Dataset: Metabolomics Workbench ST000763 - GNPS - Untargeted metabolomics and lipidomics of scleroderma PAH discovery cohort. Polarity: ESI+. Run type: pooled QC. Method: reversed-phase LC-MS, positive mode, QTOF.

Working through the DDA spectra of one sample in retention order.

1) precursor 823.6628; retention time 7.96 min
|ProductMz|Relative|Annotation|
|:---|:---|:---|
|640.5988|103|C41H79NNaO2+|
|764.5909|219|C43H84NNaO6P+ (C3H9N lost)|
|823.6623|999|C46H93N2NaO6P+ (precursor)|
Call: Likely formula C46H93N2O6P ([M+Na]+, ion C46H93N2NaO6P+). Likely class: Sphingolipids.

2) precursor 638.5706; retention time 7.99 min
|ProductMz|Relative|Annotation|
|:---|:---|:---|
|339.2881|999|C21H39O3+|
|603.5320|972|C39H71O4+ (H2O + NH3 lost)|
|621.5439|154|C39H73O5+ (NH3 lost)|
|638.5688|245|C39H76NO5+ (precursor)|
Call: diacylglycerol; DG 18:1_18:1; C39H72O5; [M+NH4]+.

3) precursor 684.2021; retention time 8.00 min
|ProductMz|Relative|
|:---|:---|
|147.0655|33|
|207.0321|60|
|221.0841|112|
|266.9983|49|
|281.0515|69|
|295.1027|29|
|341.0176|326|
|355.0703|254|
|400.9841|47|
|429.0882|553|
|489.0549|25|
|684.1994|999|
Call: Not annotated.

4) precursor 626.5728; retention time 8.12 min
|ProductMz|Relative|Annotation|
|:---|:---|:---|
|327.2887|474|C20H39O3+|
|339.2876|498|C21H39O3+|
|591.5323|999|C38H71O4+ (H2O + NH3 lost)|
|609.5517|48||
Call: Lipid: DG 17:0_18:1 (C38H72O5, [M+NH4]+).

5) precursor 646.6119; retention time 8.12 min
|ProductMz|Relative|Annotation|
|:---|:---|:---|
|262.2516|157|C18H32N+|
|264.2668|220||
|610.5908|116|C42H76NO+ (2 H2O lost)|
|628.5995|999|C42H78NO2+ (H2O lost)|
|646.6127|314|C42H80NO3+ (precursor)|
Call: Composition C42H80NO3+; not identified further. Likely class: Sphingolipids.

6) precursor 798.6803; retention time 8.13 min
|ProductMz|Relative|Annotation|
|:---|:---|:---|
|250.2517|48|C17H32N+|
|264.2682|150|C18H34N+|
|600.6060|104|C41H78NO+|
|618.6177|440|C41H80NO2+|
|636.6249|65||
|780.6694|999|C47H90NO7+ (H2O lost)|
|798.6790|662|C47H92NO8+ (precursor)|
Call: Likely formula C47H91NO8 ([M+H]+, ion C47H92NO8+). Likely class: Sphingolipids.

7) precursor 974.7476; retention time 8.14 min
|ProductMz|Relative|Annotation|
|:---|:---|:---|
|264.2675|107|C18H34N+|
|268.2663|28||
|282.2779|35|C18H36NO+|
|369.3443|27||
|614.6186|130||
|632.6368|659|C42H82NO2+|
|650.6475|112|C42H84NO3+|
|914.6675|589|C51H94O13+•|
|939.6799|61||
|956.7357|681|C54H102NO12+ (H2O lost)|
|956.7900|35||
|974.7520|999|C54H104NO13+ (precursor)|
Call: Likely formula C54H103NO13 ([M+H]+, ion C54H104NO13+). Likely class: Sphingolipids.

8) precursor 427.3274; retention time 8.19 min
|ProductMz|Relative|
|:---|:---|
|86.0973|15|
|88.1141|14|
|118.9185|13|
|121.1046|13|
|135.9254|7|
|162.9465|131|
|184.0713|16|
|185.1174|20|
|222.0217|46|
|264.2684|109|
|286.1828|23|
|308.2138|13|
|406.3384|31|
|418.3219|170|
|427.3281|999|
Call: No annotation.

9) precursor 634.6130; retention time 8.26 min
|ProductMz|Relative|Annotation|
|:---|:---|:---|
|250.2521|127|C17H32N+|
|262.2523|191|C18H32N+|
|264.2682|49|C18H34N+|
|598.5927|83|C41H76NO+ (2 H2O lost)|
|616.6011|999|C41H78NO2+ (H2O lost)|
|634.6112|343|C41H80NO3+ (precursor)|
Call: Likely formula C41H79NO3 ([M+H]+, ion C41H80NO3+).

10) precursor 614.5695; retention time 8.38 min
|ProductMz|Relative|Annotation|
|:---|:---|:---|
|313.2730|107|C19H37O3+|
|327.2903|53|C20H39O3+|
|341.3037|120|C21H41O3+|
|579.5331|999|C37H71O4+ (H2O + NH3 lost)|
|614.5662|218|C37H76NO5+ (precursor)|
Call: Best ion formula, uncertain: C37H76NO5+.

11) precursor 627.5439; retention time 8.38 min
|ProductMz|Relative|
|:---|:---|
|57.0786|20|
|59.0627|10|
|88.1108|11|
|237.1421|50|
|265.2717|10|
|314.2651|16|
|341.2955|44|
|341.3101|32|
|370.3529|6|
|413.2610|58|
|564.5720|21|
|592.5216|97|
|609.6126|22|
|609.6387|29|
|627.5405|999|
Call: Unknown.

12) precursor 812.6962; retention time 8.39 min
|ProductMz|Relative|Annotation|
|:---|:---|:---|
|184.0731|104|C9H12O4+•|
|264.2665|190||
|614.6215|91|C42H80NO+|
|632.6309|462|C42H82NO2+|
|650.6428|62|C42H84NO3+|
|794.6845|999|C48H92NO7+ (H2O lost)|
Call: Likely formula C48H93NO8 ([M+H]+, ion C48H94NO8+).
